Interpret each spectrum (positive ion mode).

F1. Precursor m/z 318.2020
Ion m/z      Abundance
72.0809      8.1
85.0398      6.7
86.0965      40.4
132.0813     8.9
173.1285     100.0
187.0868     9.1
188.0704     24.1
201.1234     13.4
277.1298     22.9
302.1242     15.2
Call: Ion C14H28N3O5+, likely [M+H]+ of C14H27N3O5; structure open. Elutes at 114 s.
Candidates for C14H27N3O5 [M+H]+, with the chance of each: Ser-Leu-Val, CC(C)CC(NC(=O)C(N)CO)C(=O)NC(C(=O)O)C(C)C: 0.06; Ser-Ile-Val, CCC(C)C(NC(=O)C(N)CO)C(=O)NC(C(=O)O)C(C)C: 0.04; Leu-Ser-Val, CC(C)CC(N)C(=O)NC(CO)C(=O)NC(C(=O)O)C(C)C: 0.03; none of these: 0.87
Annotated peaks: 72.0809: C4H10N+; 85.0398: C3H5N2O+; 86.0965: C5H12N+; 132.0813: C9H10N+; 173.1285: C8H17N2O2+; 187.0868: C11H11N2O+; 201.1234: C9H17N2O3+

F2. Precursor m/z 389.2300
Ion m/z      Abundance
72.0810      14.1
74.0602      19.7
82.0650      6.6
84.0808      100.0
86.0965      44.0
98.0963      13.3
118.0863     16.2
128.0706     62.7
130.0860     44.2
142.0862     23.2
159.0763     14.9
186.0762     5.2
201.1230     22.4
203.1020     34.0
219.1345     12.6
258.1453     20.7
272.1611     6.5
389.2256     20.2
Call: Ion C18H33N2O7+, likely [M+H]+ of C18H32N2O7; structure open. Elutes at 112 s.
Annotated peaks: 72.0810: C4H10N+; 74.0602: C3H8NO+; 82.0650: C5H8N+; 84.0808: C5H10N+; 86.0965: C5H12N+; 98.0963: C6H12N+; 118.0863: C5H12NO2+; 128.0706: C6H10NO2+; 130.0860: C6H12NO2+; 142.0862: C7H12NO2+; 159.0763: C6H11N2O3+; 186.0762: C8H12NO4+; 201.1230: C9H17N2O3+; 203.1020: C8H15N2O4+; 219.1345: C9H19N2O4+; 389.2256: C18H33N2O7+ precursor

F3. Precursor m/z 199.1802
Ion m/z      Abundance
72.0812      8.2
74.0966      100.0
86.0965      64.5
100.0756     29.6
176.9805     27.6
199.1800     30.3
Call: Ion formula C11H23N2O+; adduct and structure open. Elutes at 104 s.
Annotated peaks: 72.0812: C4H10N+; 74.0966: C4H12N+; 86.0965: C5H12N+; 100.0756: C5H10NO+; 199.1800: C11H23N2O+ precursor

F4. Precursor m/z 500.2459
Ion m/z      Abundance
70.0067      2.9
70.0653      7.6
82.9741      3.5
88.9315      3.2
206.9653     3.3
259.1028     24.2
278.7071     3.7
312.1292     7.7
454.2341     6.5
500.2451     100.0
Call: No confident match or formula. Elutes at 124 s.

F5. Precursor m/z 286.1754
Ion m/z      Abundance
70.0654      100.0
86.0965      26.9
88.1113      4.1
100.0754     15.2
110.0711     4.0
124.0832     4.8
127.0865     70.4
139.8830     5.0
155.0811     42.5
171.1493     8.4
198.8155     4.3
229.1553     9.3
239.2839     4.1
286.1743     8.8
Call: Ion C13H24N3O4+, likely [M+H]+ of C13H23N3O4; structure open. Elutes at 85 s.
Candidates for C13H23N3O4 [M+H]+, with the chance of each: Gly-Pro-Ile, CCC(C)C(NC(=O)C1CCCN1C(=O)CN)C(=O)O: 0.08; Gly-Pro-Leu, CC(C)CC(NC(=O)C1CCCN1C(=O)CN)C(=O)O: 0.08; none of these: 0.84
Annotated peaks: 70.0654: C4H8N+; 86.0965: C5H12N+; 88.1113: C5H14N+; 100.0754: C5H10NO+; 127.0865: C6H11N2O+; 155.0811: C7H11N2O2+; 171.1493: C9H19N2O+; 229.1553: C11H21N2O3+; 286.1743: C13H24N3O4+ precursor

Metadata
Source: Mus musculus
MS platform: Q Exactive
Material: stool
Extract: methanol-water (1:1)
Latitude and longitude as deposited: 42.06 N, 87.67 W
Treatment: MV
Time: necropsy
Sleep: sleep deprivation
Strain: C57BL/6N
Method: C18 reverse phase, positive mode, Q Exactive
Project: ONR Primary - Stool
